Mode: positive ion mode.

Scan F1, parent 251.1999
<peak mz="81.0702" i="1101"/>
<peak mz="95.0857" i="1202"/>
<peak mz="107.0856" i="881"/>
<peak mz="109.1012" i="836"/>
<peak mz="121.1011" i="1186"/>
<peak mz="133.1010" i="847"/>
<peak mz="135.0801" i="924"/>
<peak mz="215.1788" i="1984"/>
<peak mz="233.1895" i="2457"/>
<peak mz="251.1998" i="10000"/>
Composition C16H27O2+; not identified further. Retention 16.5 min. CE 25.
Peak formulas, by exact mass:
251.1998 C16H27O2+ precursor
233.1895 C16H25O+
215.1788 C16H23+
135.0801 C9H11O+
133.1010 C10H13+
121.1011 C9H13+
109.1012 C8H13+
107.0856 C8H11+
95.0857 C7H11+
81.0702 C6H9+

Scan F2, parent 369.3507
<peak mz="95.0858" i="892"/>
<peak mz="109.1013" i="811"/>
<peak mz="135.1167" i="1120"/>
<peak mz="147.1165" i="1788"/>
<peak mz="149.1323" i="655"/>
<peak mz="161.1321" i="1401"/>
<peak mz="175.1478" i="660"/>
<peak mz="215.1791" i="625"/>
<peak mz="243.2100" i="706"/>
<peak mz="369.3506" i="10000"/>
Composition C27H45+; not identified further. Retention 16.5 min. CE 25.
Peak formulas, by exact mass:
369.3506 C27H45+ precursor
243.2100 C18H27+
215.1791 C16H23+
175.1478 C13H19+
161.1321 C12H17+
149.1323 C11H17+
147.1165 C11H15+
135.1167 C10H15+
109.1013 C8H13+
95.0858 C7H11+

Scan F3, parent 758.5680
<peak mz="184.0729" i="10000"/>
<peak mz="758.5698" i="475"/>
Level 3: PC 34:2 | C42H80NO8P | [M+H]+. Sum composition; the individual chains are not resolved. Retention 16.5 min. CE 25.
Peak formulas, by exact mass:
758.5698 C42H81NO8P+ precursor
184.0729 C5H15NO4P+

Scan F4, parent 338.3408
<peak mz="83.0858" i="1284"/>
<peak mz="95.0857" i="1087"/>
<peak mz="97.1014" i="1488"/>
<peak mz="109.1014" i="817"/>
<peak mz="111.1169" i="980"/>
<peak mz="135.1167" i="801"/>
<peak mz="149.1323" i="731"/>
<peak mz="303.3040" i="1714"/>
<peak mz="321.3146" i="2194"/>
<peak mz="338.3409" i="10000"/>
C22H44NO+; most likely C22H43NO as [M+H]+. No structure assigned. Retention 16.5 min. CE 25.
Peak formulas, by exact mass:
338.3409 C22H44NO+ precursor
321.3146 C22H41O+
303.3040 C22H39+
149.1323 C11H17+
135.1167 C10H15+
111.1169 C8H15+
109.1014 C8H13+
97.1014 C7H13+
95.0857 C7H11+
83.0858 C6H11+

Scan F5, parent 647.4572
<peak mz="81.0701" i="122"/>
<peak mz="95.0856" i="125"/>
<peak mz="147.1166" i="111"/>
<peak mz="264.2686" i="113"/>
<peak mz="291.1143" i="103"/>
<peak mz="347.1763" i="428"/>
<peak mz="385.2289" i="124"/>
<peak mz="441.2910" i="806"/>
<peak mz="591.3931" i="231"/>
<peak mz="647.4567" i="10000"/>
C42H64O3P+; most likely C42H63O3P as [M+H]+. No structure assigned. Likely class: Benzene and substituted derivatives. Retention 16.6 min. CE 25.
Peak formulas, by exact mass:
647.4567 C42H64O3P+ precursor
347.1763 C20H28O3P+
291.1143 C16H20O3P+
147.1166 C11H15+
95.0856 C7H11+
81.0701 C6H9+
Ranked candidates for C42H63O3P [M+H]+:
Irgafos 168, CC(C)(C)c1ccc(OP(Oc2ccc(C(C)(C)C)cc2C(C)(C)C)Oc2ccc(C(C)(C)C)cc2C(C)(C)C)c(C(C)(C)C)c1 (21%)
tris(3,5-ditert-butylphenyl) phosphite, CC(C)(C)c1cc(OP(Oc2cc(C(C)(C)C)cc(C(C)(C)C)c2)Oc2cc(C(C)(C)C)cc(C(C)(C)C)c2)cc(C(C)(C)C)c1 (3%)
something else (76%)

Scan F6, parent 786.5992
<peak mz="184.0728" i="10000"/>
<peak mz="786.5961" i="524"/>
Composition C44H85NO8P+; not identified further. Likely class: Glycerophospholipids. Retention 16.6 min. CE 25.
Peak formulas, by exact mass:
786.5961 C44H85NO8P+ precursor
184.0728 C5H15NO4P+

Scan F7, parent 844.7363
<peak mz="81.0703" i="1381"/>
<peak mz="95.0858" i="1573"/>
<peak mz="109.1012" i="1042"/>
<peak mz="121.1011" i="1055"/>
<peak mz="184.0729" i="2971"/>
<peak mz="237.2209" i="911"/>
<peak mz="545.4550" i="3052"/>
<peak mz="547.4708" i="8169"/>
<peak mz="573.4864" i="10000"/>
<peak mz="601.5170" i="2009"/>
Lipid: TG 50:4 (C53H94O6, [M+NH4]+). Only the total of carbons and double bonds is known. Retention 16.6 min. CE 25.
Peak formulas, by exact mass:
573.4864 C37H65O4+
547.4708 C35H63O4+
545.4550 C35H61O4+
237.2209 C16H29O+
121.1011 C9H13+
109.1012 C8H13+
95.0858 C7H11+
81.0703 C6H9+

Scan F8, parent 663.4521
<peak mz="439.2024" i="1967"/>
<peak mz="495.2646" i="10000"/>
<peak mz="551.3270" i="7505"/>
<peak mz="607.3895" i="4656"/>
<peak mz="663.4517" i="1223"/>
[M+H]+ of Tris(2,4-di-tert-butylphenyl)phosphate (C42H63O4P); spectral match. CC(C)(C)c1ccc(OP(=O)(Oc2ccc(C(C)(C)C)cc2C(C)(C)C)Oc2ccc(C(C)(C)C)cc2C(C)(C)C)c(C(C)(C)C)c1. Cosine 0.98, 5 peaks. Retention 16.6 min. CE 25.
Peak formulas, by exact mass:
663.4517 C42H64O4P+ precursor
607.3895 C38H56O4P+
551.3270 C34H48O4P+
495.2646 C30H40O4P+
439.2024 C26H32O4P+

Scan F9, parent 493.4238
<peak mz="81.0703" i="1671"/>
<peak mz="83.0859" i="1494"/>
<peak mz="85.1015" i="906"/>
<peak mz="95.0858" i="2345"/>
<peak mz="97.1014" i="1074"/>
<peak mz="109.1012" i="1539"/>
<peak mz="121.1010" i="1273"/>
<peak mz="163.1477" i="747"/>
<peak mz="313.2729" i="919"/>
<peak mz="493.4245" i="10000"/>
Composition C31H57O4+; not identified further. Likely class: Glycerolipids. Retention 16.6 min. CE 25.
Peak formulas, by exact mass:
493.4245 C31H57O4+ precursor
313.2729 C19H37O3+
163.1477 C12H19+
121.1010 C9H13+
109.1012 C8H13+
97.1014 C7H13+
95.0858 C7H11+
85.1015 C6H13+
83.0859 C6H11+
81.0703 C6H9+

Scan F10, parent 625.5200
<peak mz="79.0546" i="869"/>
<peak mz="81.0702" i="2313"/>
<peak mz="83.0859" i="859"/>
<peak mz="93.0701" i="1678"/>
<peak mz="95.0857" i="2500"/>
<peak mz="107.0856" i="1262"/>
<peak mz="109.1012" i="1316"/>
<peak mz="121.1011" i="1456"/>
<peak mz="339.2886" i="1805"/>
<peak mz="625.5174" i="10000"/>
C41H69O4+; most likely C41H70O5 as [M+H-H2O]+. No structure assigned. Retention 16.6 min. CE 25.
Peak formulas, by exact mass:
625.5174 C41H69O4+ precursor
339.2886 C21H39O3+
121.1011 C9H13+
109.1012 C8H13+
107.0856 C8H11+
95.0857 C7H11+
93.0701 C7H9+
83.0859 C6H11+
81.0702 C6H9+
79.0546 C6H7+

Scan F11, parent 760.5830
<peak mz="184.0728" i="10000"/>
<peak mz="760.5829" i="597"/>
C42H83NO8P+; most likely C42H82NO8P as [M+H]+. No structure assigned. Likely class: Glycerophospholipids. Retention 16.6 min. CE 25.
Peak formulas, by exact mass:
760.5829 C42H83NO8P+ precursor
184.0728 C5H15NO4P+

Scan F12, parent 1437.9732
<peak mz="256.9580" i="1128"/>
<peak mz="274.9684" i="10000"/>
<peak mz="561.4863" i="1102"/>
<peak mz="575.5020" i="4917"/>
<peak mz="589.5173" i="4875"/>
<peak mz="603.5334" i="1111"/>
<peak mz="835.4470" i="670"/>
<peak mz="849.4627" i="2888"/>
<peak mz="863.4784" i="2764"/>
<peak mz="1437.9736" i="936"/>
No annotation. Retention 16.6 min. CE 25.

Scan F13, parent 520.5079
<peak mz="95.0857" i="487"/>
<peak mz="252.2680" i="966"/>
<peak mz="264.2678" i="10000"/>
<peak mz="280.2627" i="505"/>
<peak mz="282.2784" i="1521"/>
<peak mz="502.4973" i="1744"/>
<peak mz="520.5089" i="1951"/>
ceramide; Cer 18:1;O2/16:0; C34H67NO3; [M+H-H2O]+. Double-bond positions are not determined. Retention 16.6 min. CE 25.
Peak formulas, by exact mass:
520.5089 C34H66NO2+ precursor
502.4973 C34H64NO+
282.2784 C18H36NO+
280.2627 C18H34NO+
264.2678 C18H34N+
252.2680 C17H34N+
95.0857 C7H11+

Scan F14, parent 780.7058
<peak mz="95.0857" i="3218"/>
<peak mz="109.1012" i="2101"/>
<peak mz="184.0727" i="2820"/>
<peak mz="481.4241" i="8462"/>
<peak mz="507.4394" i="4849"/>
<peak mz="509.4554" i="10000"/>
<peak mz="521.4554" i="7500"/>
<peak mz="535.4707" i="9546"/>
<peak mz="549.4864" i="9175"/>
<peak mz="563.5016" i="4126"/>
triacylglycerol; TG 45:1; C48H90O6; [M+NH4]+. Retention 16.6 min. CE 25.
Peak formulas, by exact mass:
549.4864 C35H65O4+
535.4707 C34H63O4+
521.4554 C33H61O4+
509.4554 C32H61O4+
507.4394 C32H59O4+
481.4241 C30H57O4+
109.1012 C8H13+
95.0857 C7H11+

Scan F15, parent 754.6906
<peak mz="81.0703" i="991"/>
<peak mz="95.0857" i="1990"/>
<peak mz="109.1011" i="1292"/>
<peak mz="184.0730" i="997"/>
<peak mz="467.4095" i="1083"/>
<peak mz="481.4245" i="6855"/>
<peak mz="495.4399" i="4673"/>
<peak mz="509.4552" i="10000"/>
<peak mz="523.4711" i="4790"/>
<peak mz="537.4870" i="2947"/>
[M+NH4]+ of TG 43:0, C46H88O6 (rule-based lipid annotation). Sum composition; the individual chains are not resolved. Retention 16.6 min. CE 25.
Peak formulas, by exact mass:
537.4870 C34H65O4+
523.4711 C33H63O4+
509.4552 C32H61O4+
495.4399 C31H59O4+
481.4245 C30H57O4+
467.4095 C29H55O4+
109.1011 C8H13+
95.0857 C7H11+
81.0703 C6H9+

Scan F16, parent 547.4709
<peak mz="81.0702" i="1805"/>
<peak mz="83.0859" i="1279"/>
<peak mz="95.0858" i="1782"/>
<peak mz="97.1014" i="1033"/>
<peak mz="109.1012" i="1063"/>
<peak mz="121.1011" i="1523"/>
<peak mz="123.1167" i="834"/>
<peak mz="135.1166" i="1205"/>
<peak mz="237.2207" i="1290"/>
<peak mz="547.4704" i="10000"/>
Composition C35H63O4+; not identified further. Retention 16.6 min. CE 25.
Peak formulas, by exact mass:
547.4704 C35H63O4+ precursor
237.2207 C16H29O+
135.1166 C10H15+
123.1167 C9H15+
121.1011 C9H13+
109.1012 C8H13+
97.1014 C7H13+
95.0858 C7H11+
83.0859 C6H11+
81.0702 C6H9+

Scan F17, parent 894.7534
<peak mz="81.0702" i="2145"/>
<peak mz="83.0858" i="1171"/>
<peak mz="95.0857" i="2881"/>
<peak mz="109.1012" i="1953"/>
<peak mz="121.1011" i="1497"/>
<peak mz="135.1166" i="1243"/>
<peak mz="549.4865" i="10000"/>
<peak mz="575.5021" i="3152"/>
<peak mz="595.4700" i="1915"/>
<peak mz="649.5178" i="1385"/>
C57H100NO6+; most likely C57H96O6 as [M+NH4]+. No structure assigned. Likely class: Glycerolipids. Retention 16.6 min. CE 25.
Peak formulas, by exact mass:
649.5178 C43H69O4+
575.5021 C37H67O4+
549.4865 C35H65O4+
135.1166 C10H15+
121.1011 C9H13+
109.1012 C8H13+
95.0857 C7H11+
83.0858 C6H11+
81.0702 C6H9+

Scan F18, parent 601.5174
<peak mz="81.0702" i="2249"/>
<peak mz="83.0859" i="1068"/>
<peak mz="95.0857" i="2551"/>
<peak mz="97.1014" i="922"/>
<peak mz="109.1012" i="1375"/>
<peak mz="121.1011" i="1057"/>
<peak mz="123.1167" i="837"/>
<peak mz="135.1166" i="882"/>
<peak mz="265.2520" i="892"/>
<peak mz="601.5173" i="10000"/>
Composition C39H69O4+; not identified further. Likely class: Glycerolipids. Retention 16.6 min. CE 25.
Peak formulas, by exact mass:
601.5173 C39H69O4+ precursor
265.2520 C18H33O+
135.1166 C10H15+
123.1167 C9H15+
121.1011 C9H13+
109.1012 C8H13+
97.1014 C7H13+
95.0857 C7H11+
83.0859 C6H11+
81.0702 C6H9+

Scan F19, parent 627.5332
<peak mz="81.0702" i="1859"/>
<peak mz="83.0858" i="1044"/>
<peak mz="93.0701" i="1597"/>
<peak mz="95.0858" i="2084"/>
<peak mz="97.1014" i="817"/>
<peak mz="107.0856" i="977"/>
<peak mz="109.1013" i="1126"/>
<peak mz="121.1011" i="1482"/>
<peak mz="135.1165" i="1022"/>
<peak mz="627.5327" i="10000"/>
Composition C41H71O4+; not identified further. Likely class: Glycerolipids. Retention 16.6 min. CE 25.
Peak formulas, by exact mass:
627.5327 C41H71O4+ precursor
135.1165 C10H15+
121.1011 C9H13+
109.1013 C8H13+
107.0856 C8H11+
97.1014 C7H13+
95.0858 C7H11+
93.0701 C7H9+
83.0858 C6H11+
81.0702 C6H9+

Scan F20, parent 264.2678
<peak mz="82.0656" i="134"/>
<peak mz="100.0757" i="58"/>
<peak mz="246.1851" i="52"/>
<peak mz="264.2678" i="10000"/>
Composition C18H34N+; not identified further. Possibly formed in the source. Retention 16.6 min. CE 25.
Peak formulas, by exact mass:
264.2678 C18H34N+ precursor
82.0656 C5H8N+

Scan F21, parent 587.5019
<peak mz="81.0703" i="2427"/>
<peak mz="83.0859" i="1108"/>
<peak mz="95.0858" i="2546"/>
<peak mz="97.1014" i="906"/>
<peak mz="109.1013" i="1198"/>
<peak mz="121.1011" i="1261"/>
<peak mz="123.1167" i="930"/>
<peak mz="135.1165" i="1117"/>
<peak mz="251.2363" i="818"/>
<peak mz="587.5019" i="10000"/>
Composition C38H67O4+; not identified further. Likely class: Glycerolipids. Retention 16.6 min. CE 25.
Peak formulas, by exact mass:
587.5019 C38H67O4+ precursor
251.2363 C17H31O+
135.1165 C10H15+
123.1167 C9H15+
121.1011 C9H13+
109.1013 C8H13+
97.1014 C7H13+
95.0858 C7H11+
83.0859 C6H11+
81.0703 C6H9+

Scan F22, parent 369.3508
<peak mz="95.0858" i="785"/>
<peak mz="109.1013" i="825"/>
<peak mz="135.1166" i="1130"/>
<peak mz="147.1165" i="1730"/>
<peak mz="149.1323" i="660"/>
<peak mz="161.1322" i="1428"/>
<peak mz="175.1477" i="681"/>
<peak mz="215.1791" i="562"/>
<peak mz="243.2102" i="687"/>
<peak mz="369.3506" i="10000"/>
Composition C27H45+; not identified further. Possibly formed in the source. Retention 16.6 min. CE 25.
Peak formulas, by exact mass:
369.3506 C27H45+ precursor
243.2102 C18H27+
215.1791 C16H23+
175.1477 C13H19+
161.1322 C12H17+
149.1323 C11H17+
147.1165 C11H15+
135.1166 C10H15+
109.1013 C8H13+
95.0858 C7H11+

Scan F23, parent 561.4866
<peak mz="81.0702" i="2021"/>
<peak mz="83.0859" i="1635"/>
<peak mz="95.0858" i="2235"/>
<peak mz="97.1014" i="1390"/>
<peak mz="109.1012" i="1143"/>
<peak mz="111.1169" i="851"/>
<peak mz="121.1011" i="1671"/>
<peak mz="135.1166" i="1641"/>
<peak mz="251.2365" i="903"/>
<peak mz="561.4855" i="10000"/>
Composition C36H65O4+; not identified further. Retention 16.6 min. CE 25.
Peak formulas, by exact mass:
561.4855 C36H65O4+ precursor
251.2365 C17H31O+
135.1166 C10H15+
121.1011 C9H13+
111.1169 C8H15+
109.1012 C8H13+
97.1014 C7H13+
95.0858 C7H11+
83.0859 C6H11+
81.0702 C6H9+

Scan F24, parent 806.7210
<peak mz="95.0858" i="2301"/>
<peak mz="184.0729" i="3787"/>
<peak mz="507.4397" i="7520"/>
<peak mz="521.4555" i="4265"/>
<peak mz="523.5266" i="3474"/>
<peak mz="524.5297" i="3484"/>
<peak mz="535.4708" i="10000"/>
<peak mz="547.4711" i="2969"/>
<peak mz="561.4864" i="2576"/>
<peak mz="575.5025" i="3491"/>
triacylglycerol; TG 47:2; C50H92O6; [M+NH4]+. Retention 16.6 min. CE 25.
Peak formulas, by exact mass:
575.5025 C37H67O4+
561.4864 C36H65O4+
547.4711 C35H63O4+
535.4708 C34H63O4+
521.4555 C33H61O4+
507.4397 C32H59O4+
95.0858 C7H11+

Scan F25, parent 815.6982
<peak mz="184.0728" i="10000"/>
C47H96N2O6P+; most likely C47H95N2O6P as [M+H]+. No structure assigned. Likely class: Sphingolipids. Retention 16.7 min. CE 25.
Peak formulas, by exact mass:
184.0728 C5H15NO4P+

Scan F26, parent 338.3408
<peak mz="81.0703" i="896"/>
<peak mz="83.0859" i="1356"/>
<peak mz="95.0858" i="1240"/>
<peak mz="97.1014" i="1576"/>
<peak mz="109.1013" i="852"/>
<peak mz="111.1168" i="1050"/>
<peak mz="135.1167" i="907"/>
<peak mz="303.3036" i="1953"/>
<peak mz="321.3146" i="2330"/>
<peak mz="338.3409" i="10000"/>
C22H44NO+; most likely C22H43NO as [M+H]+. No structure assigned. Likely class: Fatty Acyls. Retention 16.7 min. CE 25.
Peak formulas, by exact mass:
338.3409 C22H44NO+ precursor
321.3146 C22H41O+
135.1167 C10H15+
111.1168 C8H15+
109.1013 C8H13+
97.1014 C7H13+
95.0858 C7H11+
83.0859 C6H11+
81.0703 C6H9+

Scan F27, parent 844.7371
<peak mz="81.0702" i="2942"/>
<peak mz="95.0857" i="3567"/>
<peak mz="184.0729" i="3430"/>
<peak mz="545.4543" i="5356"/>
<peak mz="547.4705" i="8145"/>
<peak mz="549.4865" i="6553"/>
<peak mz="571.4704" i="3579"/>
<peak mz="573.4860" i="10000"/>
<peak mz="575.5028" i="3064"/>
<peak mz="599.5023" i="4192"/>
[M+NH4]+ of TG 50:4, C53H94O6 (rule-based lipid annotation). Only the total of carbons and double bonds is known. Retention 16.7 min. CE 25.
Peak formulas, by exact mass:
599.5023 C39H67O4+
575.5028 C37H67O4+
573.4860 C37H65O4+
571.4704 C37H63O4+
549.4865 C35H65O4+
547.4705 C35H63O4+
95.0857 C7H11+
81.0702 C6H9+

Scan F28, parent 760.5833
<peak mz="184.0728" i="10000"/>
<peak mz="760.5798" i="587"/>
C42H83NO8P+; most likely C42H82NO8P as [M+H]+. No structure assigned. Likely class: Glycerophospholipids. Retention 16.7 min. CE 25.
Peak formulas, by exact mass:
760.5798 C42H83NO8P+ precursor
184.0728 C5H15NO4P+

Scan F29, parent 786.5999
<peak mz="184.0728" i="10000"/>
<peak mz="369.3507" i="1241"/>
Composition C44H85NO8P+; not identified further. Likely class: Glycerophospholipids. Retention 16.7 min. CE 25.
Peak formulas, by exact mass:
369.3507 C27H45+
184.0728 C5H15NO4P+

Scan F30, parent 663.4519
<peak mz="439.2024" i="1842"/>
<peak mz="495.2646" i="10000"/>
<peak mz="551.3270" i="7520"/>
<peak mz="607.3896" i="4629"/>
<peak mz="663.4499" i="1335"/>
Putatively Tris(2,4-di-tert-butylphenyl)phosphate (C42H63O4P, [M+H]+): CC(C)(C)c1ccc(OP(=O)(Oc2ccc(C(C)(C)C)cc2C(C)(C)C)Oc2ccc(C(C)(C)C)cc2C(C)(C)C)c(C(C)(C)C)c1 A positional isomer or stereoisomer could give the same spectrum. (Organic acids and derivatives > Organic phosphoric acids and derivatives). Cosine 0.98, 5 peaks. Retention 16.7 min. CE 25.
Peak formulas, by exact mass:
663.4499 C42H64O4P+ precursor
607.3896 C38H56O4P+
551.3270 C34H48O4P+
495.2646 C30H40O4P+
439.2024 C26H32O4P+

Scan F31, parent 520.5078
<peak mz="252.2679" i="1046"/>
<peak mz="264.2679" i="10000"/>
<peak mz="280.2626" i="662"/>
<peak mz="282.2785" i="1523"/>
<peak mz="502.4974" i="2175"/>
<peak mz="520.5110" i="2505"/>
Lipid: Cer 18:1;O2/16:0 (C34H67NO3, [M+H-H2O]+). Retention 16.7 min. CE 25.
Peak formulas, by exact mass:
520.5110 C34H66NO2+ precursor
502.4974 C34H64NO+
282.2785 C18H36NO+
280.2626 C18H34NO+
264.2679 C18H34N+
252.2679 C17H34N+

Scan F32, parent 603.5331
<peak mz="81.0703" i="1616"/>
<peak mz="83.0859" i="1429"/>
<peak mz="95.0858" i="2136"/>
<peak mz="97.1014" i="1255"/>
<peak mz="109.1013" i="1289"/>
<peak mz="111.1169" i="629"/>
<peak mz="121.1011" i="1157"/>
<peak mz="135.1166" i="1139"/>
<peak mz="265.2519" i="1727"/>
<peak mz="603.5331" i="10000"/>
Composition C39H71O4+; not identified further. Likely class: Glycerolipids. Retention 16.7 min. CE 25.
Peak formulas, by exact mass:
603.5331 C39H71O4+ precursor
265.2519 C18H33O+
135.1166 C10H15+
121.1011 C9H13+
111.1169 C8H15+
109.1013 C8H13+
97.1014 C7H13+
95.0858 C7H11+
83.0859 C6H11+
81.0703 C6H9+

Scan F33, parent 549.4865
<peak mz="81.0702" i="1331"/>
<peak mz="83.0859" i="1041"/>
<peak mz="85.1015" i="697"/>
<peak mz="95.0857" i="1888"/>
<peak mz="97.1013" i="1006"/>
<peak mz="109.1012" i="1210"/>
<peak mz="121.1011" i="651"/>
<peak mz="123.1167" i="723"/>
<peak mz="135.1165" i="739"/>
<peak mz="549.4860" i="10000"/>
Composition C35H65O4+; not identified further. Likely class: Glycerolipids. Retention 16.7 min. CE 25.
Peak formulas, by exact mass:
549.4860 C35H65O4+ precursor
135.1165 C10H15+
123.1167 C9H15+
121.1011 C9H13+
109.1012 C8H13+
97.1013 C7H13+
95.0857 C7H11+
85.1015 C6H13+
83.0859 C6H11+
81.0702 C6H9+

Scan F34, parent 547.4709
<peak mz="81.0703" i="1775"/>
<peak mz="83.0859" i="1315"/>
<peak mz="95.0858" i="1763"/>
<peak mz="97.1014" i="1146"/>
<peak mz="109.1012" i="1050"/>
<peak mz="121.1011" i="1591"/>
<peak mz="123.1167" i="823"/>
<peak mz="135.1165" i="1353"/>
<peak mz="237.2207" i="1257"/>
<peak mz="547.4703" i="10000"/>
Composition C35H63O4+; not identified further. Likely class: Glycerolipids. Retention 16.7 min. CE 25.
Peak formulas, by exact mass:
547.4703 C35H63O4+ precursor
237.2207 C16H29O+
135.1165 C10H15+
123.1167 C9H15+
121.1011 C9H13+
109.1012 C8H13+
97.1014 C7H13+
95.0858 C7H11+
83.0859 C6H11+
81.0703 C6H9+

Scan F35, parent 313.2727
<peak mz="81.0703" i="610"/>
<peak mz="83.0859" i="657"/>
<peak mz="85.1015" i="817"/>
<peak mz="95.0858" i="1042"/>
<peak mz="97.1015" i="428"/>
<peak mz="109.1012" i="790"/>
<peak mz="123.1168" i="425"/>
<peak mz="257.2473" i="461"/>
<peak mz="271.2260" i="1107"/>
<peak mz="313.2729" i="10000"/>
Composition C19H37O3+; not identified further. Possibly formed in the source. Retention 16.7 min. CE 25.
Peak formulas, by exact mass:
313.2729 C19H37O3+ precursor
271.2260 C16H31O3+
257.2473 C16H33O2+
123.1168 C9H15+
109.1012 C8H13+
97.1015 C7H13+
95.0858 C7H11+
85.1015 C6H13+
83.0859 C6H11+
81.0703 C6H9+

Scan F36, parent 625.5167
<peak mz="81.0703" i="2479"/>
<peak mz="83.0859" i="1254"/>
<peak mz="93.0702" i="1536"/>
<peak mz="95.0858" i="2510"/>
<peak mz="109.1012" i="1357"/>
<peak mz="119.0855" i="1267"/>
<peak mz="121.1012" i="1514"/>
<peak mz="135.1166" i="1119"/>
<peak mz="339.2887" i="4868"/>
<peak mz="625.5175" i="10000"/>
Composition C41H69O4+; not identified further. Likely class: Glycerolipids. Retention 16.7 min. CE 25.
Peak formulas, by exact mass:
625.5175 C41H69O4+ precursor
339.2887 C21H39O3+
135.1166 C10H15+
121.1012 C9H13+
119.0855 C9H11+
109.1012 C8H13+
95.0858 C7H11+
93.0702 C7H9+
83.0859 C6H11+
81.0703 C6H9+

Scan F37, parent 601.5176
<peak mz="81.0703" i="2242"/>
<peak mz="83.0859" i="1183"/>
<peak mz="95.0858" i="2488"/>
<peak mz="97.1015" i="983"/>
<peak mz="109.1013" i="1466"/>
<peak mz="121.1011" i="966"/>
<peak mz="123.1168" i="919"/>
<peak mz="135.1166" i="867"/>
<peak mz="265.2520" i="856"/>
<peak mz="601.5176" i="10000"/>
Composition C39H69O4+; not identified further. Likely class: Glycerolipids. Retention 16.7 min. CE 25.
Peak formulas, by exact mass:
601.5176 C39H69O4+ precursor
265.2520 C18H33O+
135.1166 C10H15+
123.1168 C9H15+
121.1011 C9H13+
109.1013 C8H13+
97.1015 C7H13+
95.0858 C7H11+
83.0859 C6H11+
81.0703 C6H9+

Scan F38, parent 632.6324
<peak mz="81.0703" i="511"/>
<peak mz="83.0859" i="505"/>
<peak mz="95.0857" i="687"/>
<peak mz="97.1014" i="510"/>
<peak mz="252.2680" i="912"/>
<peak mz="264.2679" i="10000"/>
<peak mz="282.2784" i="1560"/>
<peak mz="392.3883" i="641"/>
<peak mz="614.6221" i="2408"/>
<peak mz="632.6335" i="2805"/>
Composition C42H82NO2+; not identified further. Likely class: Sphingolipids. Retention 16.7 min. CE 25.
Peak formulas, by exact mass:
632.6335 C42H82NO2+ precursor
614.6221 C42H80NO+
392.3883 C26H50NO+
282.2784 C18H36NO+
264.2679 C18H34N+
252.2680 C17H34N+
97.1014 C7H13+
95.0857 C7H11+
83.0859 C6H11+
81.0703 C6H9+

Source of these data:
Organism or sample type: Homo sapiens
Instrument: ABI Sciex 6600 TripleTOF
Sample: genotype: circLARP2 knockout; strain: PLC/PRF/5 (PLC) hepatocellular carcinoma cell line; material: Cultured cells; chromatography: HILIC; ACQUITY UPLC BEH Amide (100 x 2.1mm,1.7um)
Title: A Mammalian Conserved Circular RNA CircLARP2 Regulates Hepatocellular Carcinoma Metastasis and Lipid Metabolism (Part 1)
